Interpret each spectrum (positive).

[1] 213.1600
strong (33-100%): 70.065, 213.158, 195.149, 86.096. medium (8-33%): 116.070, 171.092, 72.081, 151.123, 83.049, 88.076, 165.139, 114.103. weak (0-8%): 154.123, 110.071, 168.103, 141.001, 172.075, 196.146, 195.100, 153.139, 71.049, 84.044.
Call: Composition C11H21N2O2+; not identified further. tR 1.2 min.
Assigned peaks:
  70.065: C4H8N+
  71.049: C4H7O+
  72.081: C4H10N+
  83.049: C5H7O+
  84.044: C4H6NO+
  86.096: C5H12N+
  88.076: C4H10NO+
  116.070: C5H10NO2+ loss of C6H11N
  151.123: C9H15N2+ loss of C2H6O2
  153.139: C9H17N2+ loss of C2H4O2
  154.123: C9H16NO+ loss of C2H5NO
  165.139: C10H17N2+ loss of CH4O2
  168.103: C9H14NO2+ loss of C2H7N
  195.149: C11H19N2O+ loss of H2O
  213.158: C11H21N2O2+ (precursor)

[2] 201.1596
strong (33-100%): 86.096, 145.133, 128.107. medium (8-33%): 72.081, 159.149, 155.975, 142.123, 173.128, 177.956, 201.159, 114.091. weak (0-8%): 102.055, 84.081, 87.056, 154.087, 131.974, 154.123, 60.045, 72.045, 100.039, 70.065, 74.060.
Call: Ion C10H21N2O2+, likely [M+H]+ of C10H20N2O2; structure open. Class: Carboxylic acids and derivatives. tR 1.2 min.
Assigned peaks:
  60.045: C2H6NO+
  70.065: C4H8N+
  72.045: C3H6NO+
  72.081: C4H10N+
  74.060: C3H8NO+
  84.081: C5H10N+
  86.096: C5H12N+
  87.056: C3H7N2O+
  100.039: C4H6NO2+
  102.055: C4H8NO2+ loss of C6H13N
  114.091: C6H12NO+ loss of C4H9NO
  128.107: C7H14NO+ loss of C3H7NO
  142.123: C8H16NO+ loss of C2H5NO
  145.133: C7H17N2O+ loss of C3H4O
  154.123: C9H16NO+ loss of CH5NO
  159.149: C8H19N2O+ loss of C2H2O
  173.128: C8H17N2O2+ loss of C2H4
  201.159: C10H21N2O2+ (precursor)
Ranked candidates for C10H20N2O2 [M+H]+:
  CCC(=O)NCCCCCNC(C)=O (in silico), p=11%
  other, p=89%

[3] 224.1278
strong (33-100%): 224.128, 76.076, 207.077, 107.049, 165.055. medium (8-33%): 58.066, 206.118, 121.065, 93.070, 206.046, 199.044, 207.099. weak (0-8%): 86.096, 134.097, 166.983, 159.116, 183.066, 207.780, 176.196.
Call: Composition C12H18NO3+; not identified further. Class: Phenols. tR 1.4 min.
Assigned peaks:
  58.066: C3H8N+
  76.076: C3H10NO+
  86.096: C5H12N+
  93.070: C7H9+
  107.049: C7H7O+
  121.065: C8H9O+
  134.097: C9H12N+ loss of C3H6O3
  165.055: C9H9O3+ loss of C3H9N
  206.118: C12H16NO2+ loss of H2O
  224.128: C12H18NO3+ (precursor)

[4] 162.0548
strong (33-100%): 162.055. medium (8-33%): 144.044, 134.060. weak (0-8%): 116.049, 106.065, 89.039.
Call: Ion C9H8NO2+, likely [M+H]+ of C9H7NO2; structure open. Class: Quinolines and derivatives. tR 1.4 min.
Assigned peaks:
  89.039: C7H5+ loss of C2H3NO2
  106.065: C7H8N+ loss of C2O2
  116.049: C8H6N+ loss of CH2O2
  134.060: C8H8NO+ loss of CO
  144.044: C9H6NO+ loss of H2O
  162.055: C9H8NO2+ (precursor)

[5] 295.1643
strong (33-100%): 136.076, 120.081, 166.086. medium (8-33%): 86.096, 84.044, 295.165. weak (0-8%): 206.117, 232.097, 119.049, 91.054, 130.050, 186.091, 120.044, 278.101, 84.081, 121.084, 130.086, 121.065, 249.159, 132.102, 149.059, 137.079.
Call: Tentative: H-Tyr-Leu-OH (C15H22N2O4, [M+H]+), CC(C)CC(NC(=O)C(N)Cc1ccc(O)cc1)C(=O)O, or a close isomer. (Organic acids and derivatives / Carboxylic acids and derivatives). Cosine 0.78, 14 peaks. tR 1.4 min.
Assigned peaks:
  84.044: C4H6NO+
  84.081: C5H10N+
  86.096: C5H12N+
  91.054: C7H7+
  119.049: C8H7O+
  120.081: C8H10N+
  121.065: C8H9O+
  130.086: C6H12NO2+
  132.102: C6H14NO2+
  136.076: C8H10NO+
  166.086: C9H12NO2+
  295.165: C15H23N2O4+ (precursor)

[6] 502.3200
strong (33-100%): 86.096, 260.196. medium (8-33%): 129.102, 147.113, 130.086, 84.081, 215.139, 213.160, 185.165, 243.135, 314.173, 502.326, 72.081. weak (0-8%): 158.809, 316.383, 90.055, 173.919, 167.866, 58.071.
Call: Ion C23H44N5O7+, likely [M+H]+ of C23H43N5O7; structure open. Class: Polypeptides. tR 1.5 min.
Assigned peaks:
  72.081: C4H10N+
  84.081: C5H10N+
  86.096: C5H12N+
  90.055: C3H8NO2+
  129.102: C6H13N2O+
  130.086: C6H12NO2+
  147.113: C6H15N2O2+
  185.165: C10H21N2O+
  213.160: C11H21N2O2+
  215.139: C10H19N2O3+
  243.135: C11H19N2O4+
  260.196: C12H26N3O3+
  502.326: C23H44N5O7+ (precursor)

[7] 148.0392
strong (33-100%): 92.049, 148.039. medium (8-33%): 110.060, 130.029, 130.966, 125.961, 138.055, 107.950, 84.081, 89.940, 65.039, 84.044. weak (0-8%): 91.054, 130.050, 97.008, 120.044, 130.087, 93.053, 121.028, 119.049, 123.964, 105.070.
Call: Composition C8H6NO2+; not identified further. tR 1.6 min.
Assigned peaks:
  65.039: C5H5+ loss of C3HNO2
  92.049: C6H6N+ loss of C2O2
  120.044: C7H6NO+ loss of CO
  148.039: C8H6NO2+ (precursor)
Ranked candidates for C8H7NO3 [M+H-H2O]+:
  Formylanthranilic acid, O=CNc1ccccc1C(=O)O, p=24%
  Isatinic acid, Nc1ccccc1C(=O)C(=O)O, p=3%
  other, p=73%

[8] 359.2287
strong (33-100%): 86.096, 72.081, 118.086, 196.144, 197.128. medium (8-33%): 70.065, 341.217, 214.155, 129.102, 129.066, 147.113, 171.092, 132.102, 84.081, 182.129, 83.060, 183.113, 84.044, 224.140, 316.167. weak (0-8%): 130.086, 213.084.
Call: Ion C16H31N4O5+, likely [M+H]+ of C16H30N4O5; structure open. tR 1.6 min.
Assigned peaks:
  70.065: C4H8N+
  72.081: C4H10N+
  83.060: C4H7N2+
  84.044: C4H6NO+
  84.081: C5H10N+
  86.096: C5H12N+
  118.086: C5H12NO2+
  129.066: C5H9N2O2+
  129.102: C6H13N2O+
  130.086: C6H12NO2+
  132.102: C6H14NO2+
  147.113: C6H15N2O2+
  171.092: C11H11N2+
  182.129: C9H16N3O+
  183.113: C9H15N2O2+
  196.144: C10H18N3O+
  197.128: C10H17N2O2+
  214.155: C10H20N3O2+
  224.140: C11H18N3O2+
  341.217: C16H29N4O4+ loss of H2O
Ranked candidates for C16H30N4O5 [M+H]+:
  Gln-Leu-Val, CC(C)CC(NC(=O)C(N)CCC(N)=O)C(=O)NC(C(=O)O)C(C)C, p=12%
  Gln-Ile-Val, CCC(C)C(NC(=O)C(N)CCC(N)=O)C(=O)NC(C(=O)O)C(C)C, p=8%
  other, p=80%

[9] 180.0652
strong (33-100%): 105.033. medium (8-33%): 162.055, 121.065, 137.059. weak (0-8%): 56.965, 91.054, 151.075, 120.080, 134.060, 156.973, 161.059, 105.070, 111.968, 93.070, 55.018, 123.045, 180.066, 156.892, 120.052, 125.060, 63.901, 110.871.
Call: Ion C9H10NO3+, likely [M+H]+ of C9H9NO3; structure open. tR 1.7 min.
Assigned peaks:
  91.054: C7H7+ loss of C2H3NO3
  105.033: C7H5O+ loss of C2H5NO2
  121.065: C8H9O+ loss of CHNO2
  134.060: C8H8NO+ loss of CH2O2
  137.059: C8H9O2+ loss of HNCO
  162.055: C9H8NO2+ loss of H2O
  180.066: C9H10NO3+ (precursor)
Ranked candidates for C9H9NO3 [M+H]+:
  Hippuric acid, O=C(O)CNC(=O)c1ccccc1, p=43%
  other, p=57%

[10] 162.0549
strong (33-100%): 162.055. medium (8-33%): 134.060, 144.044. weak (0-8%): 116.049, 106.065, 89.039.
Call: Ion C9H8NO2+, likely [M+H]+ of C9H7NO2; structure open. Class: Quinolines and derivatives. tR 1.9 min.
Assigned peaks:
  89.039: C7H5+ loss of C2H3NO2
  106.065: C7H8N+ loss of C2O2
  116.049: C8H6N+ loss of CH2O2
  134.060: C8H8NO+ loss of CO
  144.044: C9H6NO+ loss of H2O
  162.055: C9H8NO2+ (precursor)

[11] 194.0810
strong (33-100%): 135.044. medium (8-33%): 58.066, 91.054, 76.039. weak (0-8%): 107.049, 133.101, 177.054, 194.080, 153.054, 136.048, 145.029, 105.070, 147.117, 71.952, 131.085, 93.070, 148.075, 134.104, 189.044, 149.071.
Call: Best ion formula, uncertain: C10H12NO3+. Another ion of the same compound would help confirm this. tR 2.0 min.
Assigned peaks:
  58.066: C3H8N+
  76.039: C2H6NO2+
  91.054: C7H7+
  107.049: C7H7O+ loss of C3H5NO2
  135.044: C8H7O2+ loss of C2H5NO
  177.054: C10H9O3+ loss of NH3
  194.080: C10H12NO3+ (precursor)

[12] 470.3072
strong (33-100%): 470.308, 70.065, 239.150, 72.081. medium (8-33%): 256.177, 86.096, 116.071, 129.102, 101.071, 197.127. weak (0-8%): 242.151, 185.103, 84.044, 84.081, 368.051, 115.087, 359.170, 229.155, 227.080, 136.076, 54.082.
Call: Ion C21H40N7O5+, likely [M+H]+ of C21H39N7O5; structure open. Class: Polypeptides. tR 2.0 min.
Assigned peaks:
  70.065: C4H8N+
  72.081: C4H10N+
  84.044: C4H6NO+
  84.081: C5H10N+
  86.096: C5H12N+
  101.071: C4H9N2O+
  115.087: C5H11N2O+
  116.071: C5H10NO2+
  129.102: C6H13N2O+
  136.076: C8H10NO+
  185.103: C7H13N4O2+
  229.155: C11H21N2O3+
  239.150: C11H19N4O2+
  256.177: C11H22N5O2+
  470.308: C21H40N7O5+ (precursor)
Ranked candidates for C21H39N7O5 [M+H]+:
  CC(C)C(N)C(=O)NC(CCCNC(=N)N)C(=O)NC(C(=O)N1CCCC1C(=O)O)C(C)C (in silico), p=15%
  other, p=85%

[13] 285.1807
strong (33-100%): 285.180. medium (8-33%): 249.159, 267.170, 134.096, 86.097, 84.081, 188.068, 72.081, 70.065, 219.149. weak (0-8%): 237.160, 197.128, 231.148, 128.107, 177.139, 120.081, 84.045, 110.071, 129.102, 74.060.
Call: Composition C14H25N2O4+; not identified further. tR 2.0 min.
Assigned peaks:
  70.065: C4H8N+
  72.081: C4H10N+
  74.060: C3H8NO+
  84.045: C4H6NO+
  84.081: C5H10N+
  86.097: C5H12N+
  120.081: C8H10N+
  128.107: C7H14NO+
  129.102: C6H13N2O+
  134.096: C9H12N+
  177.139: C11H17N2+
  197.128: C10H17N2O2+ loss of C4H8O2
  219.149: C13H19N2O+ loss of CH6O3
  237.160: C13H21N2O2+ loss of CH4O2
  249.159: C14H21N2O2+ loss of 2 H2O
  267.170: C14H23N2O3+ loss of H2O
  285.180: C14H25N2O4+ (precursor)

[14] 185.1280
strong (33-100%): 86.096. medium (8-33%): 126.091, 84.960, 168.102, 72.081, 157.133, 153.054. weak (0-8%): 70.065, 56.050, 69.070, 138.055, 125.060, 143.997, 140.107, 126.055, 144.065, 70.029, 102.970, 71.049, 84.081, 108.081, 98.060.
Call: Composition C9H17N2O2+; not identified further. tR 2.1 min.
Assigned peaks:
  70.065: C4H8N+
  72.081: C4H10N+
  86.096: C5H12N+ loss of C4H5NO2
  126.091: C7H12NO+ loss of C2H5NO
  157.133: C8H17N2O+ loss of CO
  168.102: C9H14NO2+ loss of NH3

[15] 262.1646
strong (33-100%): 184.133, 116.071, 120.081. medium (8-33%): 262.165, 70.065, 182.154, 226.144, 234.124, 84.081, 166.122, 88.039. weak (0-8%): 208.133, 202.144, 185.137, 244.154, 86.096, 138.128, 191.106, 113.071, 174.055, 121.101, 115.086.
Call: Ion C12H24NO5+, likely [M+H]+ of C12H23NO5; structure open. tR 2.2 min.
Assigned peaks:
  70.065: C4H8N+
  84.081: C5H10N+
  86.096: C5H12N+
  88.039: C3H6NO2+
  116.071: C5H10NO2+
  120.081: C8H10N+
  138.128: C9H16N+
  166.122: C10H16NO+ loss of C2H8O4
  182.154: C11H20NO+ loss of CH4O4
  184.133: C10H18NO2+ loss of C2H6O3
  191.106: C12H15O2+ loss of H9NO3
  202.144: C10H20NO3+ loss of C2H4O2
  208.133: C12H18NO2+ loss of 3 H2O
  226.144: C12H20NO3+ loss of 2 H2O
  244.154: C12H22NO4+ loss of H2O
  262.165: C12H24NO5+ (precursor)

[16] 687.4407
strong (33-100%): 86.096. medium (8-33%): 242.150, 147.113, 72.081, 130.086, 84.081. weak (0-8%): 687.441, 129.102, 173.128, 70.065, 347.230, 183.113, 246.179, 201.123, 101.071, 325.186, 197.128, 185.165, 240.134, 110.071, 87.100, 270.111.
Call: Composition C31H59N8O9+; not identified further. Class: Carboxylic acids and derivatives. tR 2.3 min.
Assigned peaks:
  70.065: C4H8N+
  72.081: C4H10N+
  84.081: C5H10N+
  86.096: C5H12N+
  129.102: C6H13N2O+
  130.086: C6H12NO2+
  147.113: C6H15N2O2+
  173.128: C8H17N2O2+
  242.150: C11H20N3O3+
  687.441: C31H59N8O9+ (precursor)

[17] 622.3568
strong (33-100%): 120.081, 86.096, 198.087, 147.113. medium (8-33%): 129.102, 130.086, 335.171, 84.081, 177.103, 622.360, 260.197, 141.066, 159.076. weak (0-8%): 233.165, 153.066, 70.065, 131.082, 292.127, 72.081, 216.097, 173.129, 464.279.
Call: Ion C29H48N7O8+, likely [M+H]+ of C29H47N7O8; structure open. Class: Polypeptides. tR 2.3 min.
Assigned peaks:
  70.065: C4H8N+
  72.081: C4H10N+
  84.081: C5H10N+
  86.096: C5H12N+
  120.081: C8H10N+
  129.102: C6H13N2O+
  130.086: C6H12NO2+
  131.082: C5H11N2O2+
  141.066: C6H9N2O2+
  147.113: C6H15N2O2+
  153.066: C7H9N2O2+
  159.076: C6H11N2O3+
  177.103: C10H13N2O+
  198.087: C8H12N3O3+
  233.165: C14H21N2O+
  260.197: C12H26N3O3+
  622.360: C29H48N7O8+ (precursor)
Ranked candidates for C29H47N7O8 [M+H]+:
  CC(C)CC(NC(=O)C(Cc1ccccc1)NC(=O)CNC(=O)C(CO)NC(=O)C(C)N)C(=O)NC(CCCCN)C(=O)O (in silico), p=11%
  other, p=89%

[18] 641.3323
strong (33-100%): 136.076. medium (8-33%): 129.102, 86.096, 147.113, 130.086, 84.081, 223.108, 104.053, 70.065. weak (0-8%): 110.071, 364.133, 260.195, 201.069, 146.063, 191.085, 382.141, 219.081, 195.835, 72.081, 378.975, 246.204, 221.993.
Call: Ion C29H49N6O8S+, likely [M+H]+ of C29H48N6O8S; structure open. Class: Polypeptides. tR 2.3 min.
Assigned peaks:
  70.065: C4H8N+
  72.081: C4H10N+
  84.081: C5H10N+
  86.096: C5H12N+
  104.053: C4H10NS+
  110.071: C5H8N3+
  129.102: C6H13N2O+
  130.086: C6H12NO2+
  136.076: C8H10NO+
  146.063: C6H12NOS+
  147.113: C6H15N2O2+
  219.081: C16H11O+
  223.108: C11H15N2O3+
  364.133: C17H22N3O4S+

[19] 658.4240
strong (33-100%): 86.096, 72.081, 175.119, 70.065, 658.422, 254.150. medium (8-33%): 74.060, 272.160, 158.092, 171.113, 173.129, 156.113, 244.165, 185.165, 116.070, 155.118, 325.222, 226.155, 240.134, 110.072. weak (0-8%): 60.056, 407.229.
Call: Ion C29H56N9O8+, likely [M+H]+ of C29H55N9O8; structure open. Class: Polypeptides. tR 2.3 min.
Assigned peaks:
  70.065: C4H8N+
  72.081: C4H10N+
  74.060: C3H8NO+
  86.096: C5H12N+
  110.072: C5H8N3+
  116.070: C5H10NO2+
  155.118: C8H15N2O+
  156.113: C7H14N3O+
  158.092: C6H12N3O2+
  171.113: C8H15N2O2+
  173.129: C8H17N2O2+
  175.119: C6H15N4O2+
  185.165: C10H21N2O+
  226.155: C11H20N3O2+
  240.134: C11H18N3O3+
  244.165: C11H22N3O3+
  254.150: C12H20N3O3+
  272.160: C12H22N3O4+
  325.222: C15H33O7+
  407.229: C20H31N4O5+
  658.422: C29H56N9O8+ (precursor)

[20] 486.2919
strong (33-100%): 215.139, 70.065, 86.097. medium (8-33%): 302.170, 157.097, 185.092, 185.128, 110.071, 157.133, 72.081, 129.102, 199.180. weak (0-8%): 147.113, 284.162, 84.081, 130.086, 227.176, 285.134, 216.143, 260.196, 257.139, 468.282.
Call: Ion C22H40N5O7+, likely [M+H]+ of C22H39N5O7; structure open. Class: Polypeptides. tR 2.3 min.
Assigned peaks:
  70.065: C4H8N+
  72.081: C4H10N+
  84.081: C5H10N+
  86.097: C5H12N+
  110.071: C5H8N3+
  129.102: C6H13N2O+
  130.086: C6H12NO2+
  147.113: C6H15N2O2+
  157.097: C7H13N2O2+
  157.133: C8H17N2O+
  185.092: C8H13N2O3+
  185.128: C9H17N2O2+
  199.180: C11H23N2O+
  215.139: C10H19N2O3+
  227.176: C12H23N2O2+
  260.196: C12H26N3O3+
  285.134: C14H21O6+
  302.170: C13H24N3O5+
Ranked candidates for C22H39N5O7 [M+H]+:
  CC(C)CC(NC(=O)C(C)N)C(=O)NC(CO)C(=O)N1CCCC1C(=O)NC(C(=O)O)C(C)C (in silico), p=6%
  CC(C)CC(N)C(=O)NC(C)C(=O)NC(CO)C(=O)N1CCCC1C(=O)NC(C(=O)O)C(C)C (in silico), p=6%
  other, p=88%

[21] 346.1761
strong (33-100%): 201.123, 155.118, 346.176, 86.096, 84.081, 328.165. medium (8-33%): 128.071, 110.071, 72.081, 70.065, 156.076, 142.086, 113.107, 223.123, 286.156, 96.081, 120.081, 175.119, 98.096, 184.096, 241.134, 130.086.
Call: Best ion formula, uncertain: C18H24N3O4+. tR 2.3 min.
Assigned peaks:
  70.065: C4H8N+
  72.081: C4H10N+
  84.081: C5H10N+
  86.096: C5H12N+
  96.081: C6H10N+
  98.096: C6H12N+
  110.071: C5H8N3+
  113.107: C6H13N2+
  120.081: C8H10N+
  128.071: C6H10NO2+
  130.086: C6H12NO2+
  142.086: C7H12NO2+
  155.118: C8H15N2O+
  156.076: C6H10N3O2+
  184.096: C9H14NO3+
  201.123: C9H17N2O3+
  223.123: C15H15N2+
  241.134: C15H17N2O+
  286.156: C16H20N3O2+ loss of C2H4O2
  328.165: C18H22N3O3+ loss of H2O
  346.176: C18H24N3O4+ (precursor)
Ranked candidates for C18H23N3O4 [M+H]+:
  CC(=O)NC(CCCCNCC(=O)c1c[nH]c2ccccc12)C(=O)O (in silico), p=16%
  other, p=84%

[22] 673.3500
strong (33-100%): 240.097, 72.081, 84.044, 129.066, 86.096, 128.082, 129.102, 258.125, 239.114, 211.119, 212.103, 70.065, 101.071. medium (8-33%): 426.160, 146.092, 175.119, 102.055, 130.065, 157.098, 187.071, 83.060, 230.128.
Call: Ion C28H49N8O11+, likely [M+H]+ of C28H48N8O11; structure open. Class: Polypeptides. tR 2.4 min.
Assigned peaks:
  70.065: C4H8N+
  72.081: C4H10N+
  83.060: C4H7N2+
  84.044: C4H6NO+
  86.096: C5H12N+
  101.071: C4H9N2O+
  102.055: C4H8NO2+
  128.082: C5H10N3O+
  129.066: C5H9N2O2+
  129.102: C6H13N2O+
  130.065: C9H8N+
  146.092: C5H12N3O2+
  157.098: C7H13N2O2+
  175.119: C6H15N4O2+
  187.071: C7H11N2O4+
  211.119: C9H15N4O2+
  212.103: C9H14N3O3+
  230.128: C13H16N3O+
  239.114: C10H15N4O3+
  240.097: C10H14N3O4+
  258.125: C16H18O3+•

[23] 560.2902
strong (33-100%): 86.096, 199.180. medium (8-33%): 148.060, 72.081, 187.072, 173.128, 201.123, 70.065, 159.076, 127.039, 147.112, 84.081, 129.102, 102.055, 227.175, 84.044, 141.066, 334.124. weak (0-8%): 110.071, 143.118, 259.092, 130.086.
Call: Ion C24H42N5O10+, likely [M+H]+ of C24H41N5O10; structure open. Class: Polypeptides. tR 2.4 min.
Assigned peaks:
  70.065: C4H8N+
  72.081: C4H10N+
  84.044: C4H6NO+
  84.081: C5H10N+
  86.096: C5H12N+
  102.055: C4H8NO2+
  110.071: C5H8N3+
  127.039: C6H7O3+
  129.102: C6H13N2O+
  130.086: C6H12NO2+
  141.066: C6H9N2O2+
  143.118: C7H15N2O+
  147.112: C6H15N2O2+
  148.060: C5H10NO4+
  159.076: C6H11N2O3+
  173.128: C8H17N2O2+
  187.072: C7H11N2O4+
  199.180: C11H23N2O+
  201.123: C9H17N2O3+
  227.175: C12H23N2O2+
  259.092: C10H15N2O6+
  334.124: C12H20N3O8+

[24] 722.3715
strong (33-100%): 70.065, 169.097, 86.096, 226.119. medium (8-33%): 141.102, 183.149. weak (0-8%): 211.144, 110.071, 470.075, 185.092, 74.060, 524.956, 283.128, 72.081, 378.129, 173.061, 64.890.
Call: Ion C33H52N7O11+, likely [M+H]+ of C33H51N7O11; structure open. Class: Polypeptides. tR 2.4 min.
Assigned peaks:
  70.065: C4H8N+
  72.081: C4H10N+
  74.060: C3H8NO+
  86.096: C5H12N+
  110.071: C5H8N3+
  141.102: C7H13N2O+
  169.097: C8H13N2O2+
  183.149: C10H19N2O+
  185.092: C8H13N2O3+
  211.144: C11H19N2O2+
  226.119: C10H16N3O3+
Ranked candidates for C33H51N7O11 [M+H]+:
  CC(C)CC(N)C(=O)N1CCCC1C(=O)NC(C)C(=O)NCC(=O)NC(C(=O)NC(C(=O)NC(Cc1ccc(O)cc1)C(=O)O)C(C)O)C(C)O (in silico), p=16%
  other, p=84%

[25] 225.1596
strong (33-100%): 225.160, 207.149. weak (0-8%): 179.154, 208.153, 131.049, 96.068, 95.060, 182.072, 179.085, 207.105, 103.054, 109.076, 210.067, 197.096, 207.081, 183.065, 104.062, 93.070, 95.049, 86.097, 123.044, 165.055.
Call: Ion C12H21N2O2+, likely [M+H]+ of C12H20N2O2; structure open. tR 2.4 min.
Assigned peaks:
  179.154: C11H19N2+ loss of CH2O2
  207.149: C12H19N2O+ loss of H2O
  225.160: C12H21N2O2+ (precursor)
Ranked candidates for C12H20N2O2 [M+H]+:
  8-(1-methylimidazol-2-yl)octanoic acid, Cn1ccnc1CCCCCCCC(=O)O, p=15%
  other, p=85%

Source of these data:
Organism: Homo sapiens
Instrument: Q Exactive
Study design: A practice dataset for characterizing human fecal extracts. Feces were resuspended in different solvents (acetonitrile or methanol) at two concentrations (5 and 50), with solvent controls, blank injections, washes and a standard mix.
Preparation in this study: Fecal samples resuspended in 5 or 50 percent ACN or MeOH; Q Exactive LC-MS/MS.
Extract: 50% acetonitrile
Material: feces
Title: Fecal characterization test dataset
MassIVE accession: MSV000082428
